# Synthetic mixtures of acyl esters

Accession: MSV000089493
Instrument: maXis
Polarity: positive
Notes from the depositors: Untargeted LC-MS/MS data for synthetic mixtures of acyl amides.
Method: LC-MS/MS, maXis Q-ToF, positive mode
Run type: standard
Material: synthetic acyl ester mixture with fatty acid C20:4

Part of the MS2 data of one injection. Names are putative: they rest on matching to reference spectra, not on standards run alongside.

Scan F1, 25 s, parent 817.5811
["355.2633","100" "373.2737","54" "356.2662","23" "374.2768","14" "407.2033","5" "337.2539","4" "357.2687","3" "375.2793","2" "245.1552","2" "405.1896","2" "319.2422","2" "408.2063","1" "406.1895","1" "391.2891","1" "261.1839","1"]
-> Composition C48H81O10+; not identified further. Likely class: Steroids and steroid derivatives.
Candidates for C24H40O5 [2M+H]+, with the chance of each: cholic acid, CC(CCC(=O)O)C1CCC2C3C(O)CC4CC(O)CCC4(C)C3CC(O)C12C (0.30); something else (0.70)
Annotated peaks: 407.2033 C22H31O7+; 373.2737 C24H37O3+; 355.2633 C24H35O2+

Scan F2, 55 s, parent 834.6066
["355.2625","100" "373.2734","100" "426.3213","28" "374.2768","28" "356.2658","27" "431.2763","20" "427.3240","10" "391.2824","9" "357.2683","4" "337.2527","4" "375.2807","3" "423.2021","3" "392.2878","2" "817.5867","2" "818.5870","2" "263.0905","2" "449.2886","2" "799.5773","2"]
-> Composition C48H84NO10+; not identified further. Likely class: Steroids and steroid derivatives.
Annotated peaks: 431.2763 C26H39O5+; 426.3213 C24H44NO5+; 391.2824 C24H39O4+; 373.2734 C24H37O3+; 355.2625 C24H35O2+

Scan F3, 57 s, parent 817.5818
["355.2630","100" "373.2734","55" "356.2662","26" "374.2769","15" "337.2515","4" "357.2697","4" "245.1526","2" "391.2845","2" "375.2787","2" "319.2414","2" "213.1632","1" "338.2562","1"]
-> Composition C48H81O10+; not identified further.
Annotated peaks: 373.2734 C24H37O3+; 355.2630 C24H35O2+

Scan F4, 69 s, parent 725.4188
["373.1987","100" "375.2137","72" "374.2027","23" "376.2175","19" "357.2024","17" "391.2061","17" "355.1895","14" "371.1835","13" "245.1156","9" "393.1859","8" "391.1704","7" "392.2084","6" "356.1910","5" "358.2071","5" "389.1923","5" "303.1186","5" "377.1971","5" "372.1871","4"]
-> No confident match or formula.

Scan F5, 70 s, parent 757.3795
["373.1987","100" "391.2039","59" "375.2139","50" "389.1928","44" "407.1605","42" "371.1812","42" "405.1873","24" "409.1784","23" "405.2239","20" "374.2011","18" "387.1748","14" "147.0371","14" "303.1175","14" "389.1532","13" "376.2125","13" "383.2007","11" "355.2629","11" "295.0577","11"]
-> No confident match or formula.

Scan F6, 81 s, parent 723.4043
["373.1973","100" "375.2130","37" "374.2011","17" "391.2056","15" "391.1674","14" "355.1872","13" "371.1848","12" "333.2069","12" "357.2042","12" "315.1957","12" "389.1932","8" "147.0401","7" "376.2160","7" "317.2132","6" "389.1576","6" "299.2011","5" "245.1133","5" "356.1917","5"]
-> Composition C40H60NaO10+; not identified further.
Annotated peaks: 391.2056 C29H27O+; 391.1674 C28H23O2+; 389.1576 C21H25O7+; 375.2130 C20H32NaO5+; 373.1973 C20H30NaO5+; 371.1848 C22H27O5+; 357.2042 C22H29O4+; 355.1872 C20H28NaO4+; 315.1957 C20H27O3+; 245.1133 C13H18NaO3+

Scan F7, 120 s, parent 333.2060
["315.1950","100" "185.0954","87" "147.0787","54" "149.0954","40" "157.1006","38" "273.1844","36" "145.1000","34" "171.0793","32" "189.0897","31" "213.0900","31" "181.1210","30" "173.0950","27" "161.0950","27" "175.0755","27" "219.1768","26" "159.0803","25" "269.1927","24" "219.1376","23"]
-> Composition C20H29O4+; not identified further.
Annotated peaks: 315.1950 C20H27O3+; 273.1844 C18H25O2+; 219.1376 C14H19O2+; 189.0897 C12H13O2+; 185.0954 C13H13O+; 181.1210 C11H17O2+; 175.0755 C11H11O2+; 173.0950 C12H13O+; 171.0793 C12H11O+; 161.0950 C11H13O+; 159.0803 C11H11O+; 149.0954 C10H13O+

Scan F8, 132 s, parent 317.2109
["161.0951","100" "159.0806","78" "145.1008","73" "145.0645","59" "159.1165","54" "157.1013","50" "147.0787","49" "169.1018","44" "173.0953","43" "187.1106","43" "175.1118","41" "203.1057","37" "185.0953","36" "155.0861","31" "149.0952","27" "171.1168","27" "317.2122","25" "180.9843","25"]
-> Composition C20H29O3+; not identified further.
Annotated peaks: 317.2122 C20H29O3+ (precursor); 203.1057 C13H15O2+; 187.1106 C13H15O+; 185.0953 C13H13O+; 175.1118 C12H15O+; 173.0953 C12H13O+; 171.1168 C13H15+; 161.0951 C11H13O+; 159.0806 C11H11O+; 149.0952 C10H13O+; 145.0645 C10H9O+

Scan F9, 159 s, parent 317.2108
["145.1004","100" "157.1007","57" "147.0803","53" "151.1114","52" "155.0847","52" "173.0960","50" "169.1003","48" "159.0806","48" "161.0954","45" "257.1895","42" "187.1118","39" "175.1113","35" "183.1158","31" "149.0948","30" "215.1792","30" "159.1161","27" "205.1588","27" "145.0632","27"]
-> Composition C20H29O3+; not identified further.
Annotated peaks: 257.1895 C18H25O+; 215.1792 C16H23+; 205.1588 C14H21O+; 187.1118 C13H15O+; 183.1158 C14H15+; 175.1113 C12H15O+; 173.0960 C12H13O+; 169.1003 C13H13+; 161.0954 C11H13O+; 159.0806 C11H11O+; 155.0847 C12H11+; 151.1114 C10H15O+; 149.0948 C10H13O+; 147.0803 C10H11O+

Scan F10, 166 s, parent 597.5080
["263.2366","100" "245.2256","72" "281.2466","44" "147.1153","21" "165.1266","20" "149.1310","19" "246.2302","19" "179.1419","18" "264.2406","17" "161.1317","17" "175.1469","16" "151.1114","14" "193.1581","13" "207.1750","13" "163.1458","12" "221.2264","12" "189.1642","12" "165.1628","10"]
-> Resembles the [M+H]+ spectrum of *OC(CC=CCCCCCCCC(=O)O)CCCCCC with * = one 18:1 acyl chain (m/z 563.5034); the precursor differs by +H2O2. So [M+H]+ of C36H68O6. Reads as two hydroxyls across a double bond. The scaffold is a hypothesis.
Annotated peaks: 263.2366 C18H31O+; 245.2256 C18H29+; 221.2264 C16H29+; 193.1581 C13H21O+; 179.1419 C12H19O+; 175.1469 C13H19+; 165.1628 C12H21+; 165.1266 C11H17O+; 151.1114 C10H15O+; 147.1153 C11H15+

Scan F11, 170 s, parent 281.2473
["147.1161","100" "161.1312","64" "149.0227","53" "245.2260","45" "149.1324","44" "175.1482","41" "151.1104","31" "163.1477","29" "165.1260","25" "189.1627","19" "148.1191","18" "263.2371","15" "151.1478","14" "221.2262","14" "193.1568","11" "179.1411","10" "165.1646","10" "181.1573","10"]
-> C18H33O2+; most likely C18H32O2 as [M+H]+. No structure assigned.
Annotated peaks: 263.2371 C18H31O+; 245.2260 C18H29+; 221.2262 C16H29+; 181.1573 C12H21O+; 165.1260 C11H17O+; 163.1477 C12H19+; 151.1478 C11H19+; 151.1104 C10H15O+; 147.1161 C11H15+

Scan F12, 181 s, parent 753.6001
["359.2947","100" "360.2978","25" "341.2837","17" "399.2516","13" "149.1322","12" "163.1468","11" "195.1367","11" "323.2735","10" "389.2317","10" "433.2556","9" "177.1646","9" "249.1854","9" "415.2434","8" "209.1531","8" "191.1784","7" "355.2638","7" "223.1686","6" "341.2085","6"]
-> Composition C48H81O6+; not identified further. Likely class: Steroids and steroid derivatives.
Annotated peaks: 433.2556 C25H37O6+; 399.2516 C25H35O4+; 389.2317 C23H33O5+; 359.2947 C24H39O2+; 341.2837 C24H37O+; 341.2085 C22H29O3+; 323.2735 C24H35+; 223.1686 C14H23O2+; 209.1531 C13H21O2+; 195.1367 C12H19O2+; 191.1784 C14H23+; 163.1468 C12H19+

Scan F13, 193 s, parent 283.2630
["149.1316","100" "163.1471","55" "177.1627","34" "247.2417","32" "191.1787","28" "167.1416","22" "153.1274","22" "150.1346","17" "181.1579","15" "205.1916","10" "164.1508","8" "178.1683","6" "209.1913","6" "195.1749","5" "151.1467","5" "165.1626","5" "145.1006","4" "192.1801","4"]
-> C18H35O2+; most likely C18H34O2 as [M+H]+. No structure assigned. Likely class: Fatty Acyls.
Annotated peaks: 247.2417 C18H31+; 181.1579 C12H21O+; 167.1416 C11H19O+; 165.1626 C12H21+; 153.1274 C10H17O+; 151.1467 C11H19+

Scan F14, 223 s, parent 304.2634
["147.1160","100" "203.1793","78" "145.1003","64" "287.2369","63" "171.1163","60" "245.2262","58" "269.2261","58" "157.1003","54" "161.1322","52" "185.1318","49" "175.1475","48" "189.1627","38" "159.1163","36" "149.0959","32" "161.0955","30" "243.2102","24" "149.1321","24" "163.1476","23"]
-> C20H33NO, [M+H]+: FA 20:4 amide or an isomer (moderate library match). Class: fatty acid amide.
Annotated peaks: 287.2369 C20H31O+; 269.2261 C20H29+; 245.2262 C18H29+; 243.2102 C18H27+; 203.1793 C15H23+; 189.1627 C14H21+; 175.1475 C13H19+; 163.1476 C12H19+; 149.0959 C10H13O+; 147.1160 C11H15+

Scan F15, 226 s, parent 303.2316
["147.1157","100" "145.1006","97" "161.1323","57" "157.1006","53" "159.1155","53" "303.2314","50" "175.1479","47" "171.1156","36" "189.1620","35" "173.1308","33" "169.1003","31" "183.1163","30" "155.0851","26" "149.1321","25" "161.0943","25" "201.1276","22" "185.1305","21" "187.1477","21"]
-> Composition C20H31O2+; not identified further.
Annotated peaks: 303.2314 C20H31O2+ (precursor); 201.1276 C14H17O+; 187.1477 C14H19+; 175.1479 C13H19+; 171.1156 C13H15+; 155.0851 C12H11+; 147.1157 C11H15+

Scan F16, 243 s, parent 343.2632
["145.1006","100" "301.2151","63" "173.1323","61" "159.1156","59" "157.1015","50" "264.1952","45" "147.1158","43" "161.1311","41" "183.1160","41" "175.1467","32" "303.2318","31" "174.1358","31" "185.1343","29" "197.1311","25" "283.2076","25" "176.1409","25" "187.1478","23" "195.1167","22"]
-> Composition C23H35O2+; not identified further.
Annotated peaks: 303.2318 C20H31O2+; 301.2151 C20H29O2+; 197.1311 C15H17+; 187.1478 C14H19+; 183.1160 C14H15+; 175.1467 C13H19+; 173.1323 C13H17+; 147.1158 C11H15+

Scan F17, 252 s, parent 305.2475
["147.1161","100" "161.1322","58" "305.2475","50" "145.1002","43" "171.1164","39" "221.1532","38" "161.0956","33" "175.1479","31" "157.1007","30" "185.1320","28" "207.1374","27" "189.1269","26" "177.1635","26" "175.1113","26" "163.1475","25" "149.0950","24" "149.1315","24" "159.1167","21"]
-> Composition C20H33O2+; not identified further.
Annotated peaks: 305.2475 C20H33O2+ (precursor); 221.1532 C14H21O2+; 207.1374 C13H19O2+; 189.1269 C13H17O+; 177.1635 C13H21+; 175.1479 C13H19+; 175.1113 C12H15O+; 163.1475 C12H19+; 161.0956 C11H13O+; 149.0950 C10H13O+; 147.1161 C11H15+

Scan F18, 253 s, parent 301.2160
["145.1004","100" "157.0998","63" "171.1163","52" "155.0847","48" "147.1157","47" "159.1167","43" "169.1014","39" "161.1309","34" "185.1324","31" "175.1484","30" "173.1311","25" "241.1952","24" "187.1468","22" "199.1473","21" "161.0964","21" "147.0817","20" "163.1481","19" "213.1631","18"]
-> Composition C20H29O2+; not identified further.
Annotated peaks: 241.1952 C18H25+; 213.1631 C16H21+; 199.1473 C15H19+; 187.1468 C14H19+; 185.1324 C14H17+; 175.1484 C13H19+; 173.1311 C13H17+; 171.1163 C13H15+; 169.1014 C13H13+; 163.1481 C12H19+; 161.0964 C11H13O+; 155.0847 C12H11+; 147.1157 C11H15+

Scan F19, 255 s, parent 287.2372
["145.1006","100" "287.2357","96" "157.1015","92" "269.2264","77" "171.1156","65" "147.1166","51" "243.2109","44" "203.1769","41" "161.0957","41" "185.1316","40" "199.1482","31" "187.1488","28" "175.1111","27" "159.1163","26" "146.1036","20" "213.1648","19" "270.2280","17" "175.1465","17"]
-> Composition C20H31O+; not identified further.
Annotated peaks: 287.2357 C20H31O+ (precursor); 269.2264 C20H29+; 243.2109 C18H27+; 199.1482 C15H19+; 185.1316 C14H17+; 175.1465 C13H19+; 175.1111 C12H15O+; 171.1156 C13H15+; 161.0957 C11H13O+; 147.1166 C11H15+

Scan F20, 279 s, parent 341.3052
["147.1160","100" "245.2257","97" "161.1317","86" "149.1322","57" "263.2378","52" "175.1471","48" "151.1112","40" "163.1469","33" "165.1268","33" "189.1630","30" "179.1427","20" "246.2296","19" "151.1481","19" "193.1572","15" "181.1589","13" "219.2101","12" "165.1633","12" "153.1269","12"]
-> C21H41O3+; most likely C21H40O3 as [M+H]+. No structure assigned. Likely class: Fatty Acyls.
Candidates for C21H40O3 [M+H]+, with the chance of each: 12-propan-2-yloxyoctadec-9-enoic acid, CCCCCCC(CC=CCCCCCCCC(=O)O)OC(C)C (0.10); something else (0.90)
Annotated peaks: 245.2257 C18H29+; 181.1589 C12H21O+; 179.1427 C12H19O+; 175.1471 C13H19+; 165.1633 C12H21+; 165.1268 C11H17O+; 163.1469 C12H19+; 153.1269 C10H17O+; 151.1481 C11H19+; 151.1112 C10H15O+; 147.1160 C11H15+

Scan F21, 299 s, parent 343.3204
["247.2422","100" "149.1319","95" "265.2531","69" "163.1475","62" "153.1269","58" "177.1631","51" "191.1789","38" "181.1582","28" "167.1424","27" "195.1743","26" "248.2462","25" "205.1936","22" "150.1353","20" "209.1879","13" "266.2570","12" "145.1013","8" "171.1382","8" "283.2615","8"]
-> C21H43O3+; most likely C21H42O3 as [M+H]+. No structure assigned. Likely class: Fatty Acyls.
Annotated peaks: 283.2615 C18H35O2+; 247.2422 C18H31+; 181.1582 C12H21O+; 177.1631 C13H21+; 171.1382 C10H19O2+; 167.1424 C11H19O+; 163.1475 C12H19+; 153.1269 C10H17O+

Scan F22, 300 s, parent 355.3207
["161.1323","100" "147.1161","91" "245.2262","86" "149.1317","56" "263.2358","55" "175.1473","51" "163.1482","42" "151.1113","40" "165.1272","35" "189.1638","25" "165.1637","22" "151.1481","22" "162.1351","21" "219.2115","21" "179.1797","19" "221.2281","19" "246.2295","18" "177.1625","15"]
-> C22H43O3+; most likely C22H42O3 as [M+H]+. No structure assigned. Likely class: Fatty Acyls.
Annotated peaks: 189.1638 C14H21+; 179.1797 C13H23+; 177.1625 C13H21+; 175.1473 C13H19+; 165.1637 C12H21+; 165.1272 C11H17O+; 163.1482 C12H19+; 151.1481 C11H19+; 151.1113 C10H15O+; 147.1161 C11H15+

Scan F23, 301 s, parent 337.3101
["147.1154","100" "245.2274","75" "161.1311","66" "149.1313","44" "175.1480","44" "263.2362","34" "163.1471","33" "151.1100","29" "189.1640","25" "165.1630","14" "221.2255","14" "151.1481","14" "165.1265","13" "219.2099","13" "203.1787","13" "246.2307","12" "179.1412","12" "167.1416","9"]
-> C22H41O2+; most likely C22H40O2 as [M+H]+. No structure assigned. Likely class: Fatty Acyls.
Annotated peaks: 263.2362 C18H31O+; 221.2255 C16H29+; 219.2099 C16H27+; 175.1480 C13H19+; 167.1416 C11H19O+; 165.1630 C12H21+; 165.1265 C11H17O+; 163.1471 C12H19+; 151.1481 C11H19+; 147.1154 C11H15+

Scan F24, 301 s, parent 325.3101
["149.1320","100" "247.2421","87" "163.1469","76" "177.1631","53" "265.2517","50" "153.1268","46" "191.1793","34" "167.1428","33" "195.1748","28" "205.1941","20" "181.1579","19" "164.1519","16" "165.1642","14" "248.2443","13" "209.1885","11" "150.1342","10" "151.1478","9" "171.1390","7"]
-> C21H41O2+; most likely C21H40O2 as [M+H]+. No structure assigned. Likely class: Fatty Acyls.
Annotated peaks: 265.2517 C18H33O+; 247.2421 C18H31+; 209.1885 C14H25O+; 181.1579 C12H21O+; 177.1631 C13H21+; 167.1428 C11H19O+; 165.1642 C12H21+; 163.1469 C12H19+; 153.1268 C10H17O+; 151.1478 C11H19+

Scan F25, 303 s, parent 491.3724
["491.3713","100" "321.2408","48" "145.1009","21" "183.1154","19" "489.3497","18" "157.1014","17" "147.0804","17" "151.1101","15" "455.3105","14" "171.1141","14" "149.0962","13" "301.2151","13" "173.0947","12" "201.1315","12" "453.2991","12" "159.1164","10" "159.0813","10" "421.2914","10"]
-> Composition C30H51O5+; not identified further.
Annotated peaks: 491.3713 C30H51O5+ (precursor); 321.2408 C20H33O3+; 301.2151 C20H29O2+; 183.1154 C14H15+; 173.0947 C12H13O+; 149.0962 C10H13O+; 147.0804 C10H11O+

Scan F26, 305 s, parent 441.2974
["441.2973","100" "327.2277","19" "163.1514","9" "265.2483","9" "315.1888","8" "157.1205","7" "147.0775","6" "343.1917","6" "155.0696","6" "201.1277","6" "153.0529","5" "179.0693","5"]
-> [M+Na]+ of C26H42O4: CCCCCC=CCC=CCC=CCC=CCCCC(=O)OC(CCC)CC(=O)O, or an isomer much like it. This ion alone may not settle the call.
Annotated peaks: 441.2973 C26H42NaO4+ (precursor); 327.2277 C20H32NaO2+; 265.2483 C16H34NaO+; 201.1277 C14H17O+; 179.0693 C10H11O3+; 155.0696 C8H11O3+; 147.0775 C8H12NaO+

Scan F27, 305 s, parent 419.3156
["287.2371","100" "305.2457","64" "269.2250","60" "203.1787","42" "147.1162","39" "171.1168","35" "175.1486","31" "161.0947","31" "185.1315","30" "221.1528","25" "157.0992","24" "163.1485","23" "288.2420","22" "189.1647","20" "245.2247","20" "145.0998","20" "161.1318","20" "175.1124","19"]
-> Lipid *OC(CCC)CC(=O)O with * = one 20:4 acyl chain (C26H42O4, [M+H]+), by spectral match.
Annotated peaks: 305.2457 C20H33O2+; 287.2371 C20H31O+; 269.2250 C20H29+; 245.2247 C18H29+; 221.1528 C14H21O2+; 203.1787 C15H23+; 185.1315 C14H17+; 171.1168 C13H15+; 163.1485 C12H19+; 161.0947 C11H13O+; 147.1162 C11H15+

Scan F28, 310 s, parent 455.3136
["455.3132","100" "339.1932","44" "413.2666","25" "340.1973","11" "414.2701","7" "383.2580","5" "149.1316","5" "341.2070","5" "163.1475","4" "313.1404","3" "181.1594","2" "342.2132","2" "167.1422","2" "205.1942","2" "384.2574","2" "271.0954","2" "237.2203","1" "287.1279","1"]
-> C27H44NaO4+; most likely C27H44O4 as [M+Na]+. No structure assigned.
Annotated peaks: 455.3132 C27H44NaO4+ (precursor); 413.2666 C24H38NaO4+; 341.2070 C20H30NaO3+; 339.1932 C20H28NaO3+; 313.1404 C17H22NaO4+; 205.1942 C15H25+; 167.1422 C11H19O+; 163.1475 C12H19+

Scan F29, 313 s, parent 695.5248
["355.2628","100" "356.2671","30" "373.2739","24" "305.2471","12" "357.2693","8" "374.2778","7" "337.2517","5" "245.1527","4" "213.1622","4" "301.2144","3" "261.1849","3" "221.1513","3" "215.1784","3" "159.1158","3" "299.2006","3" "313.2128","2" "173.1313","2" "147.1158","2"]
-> C44H71O6+; most likely C44H70O6 as [M+H]+. No structure assigned. Likely class: Steroids and steroid derivatives.
Candidates for C44H70O6 [M+H]+, with the chance of each: CCC=CCC=CCC=CCC=CCCCCCCC(=O)OC1CCC2(C)C(C1)CC(O)C1C2CC(O)C2(C)C(C(C)CCC(=O)O)CCC12 (in silico) (0.20); something else (0.80)
Annotated peaks: 373.2739 C24H37O3+; 355.2628 C24H35O2+; 337.2517 C24H33O+; 305.2471 C20H33O2+; 245.1527 C16H21O2+
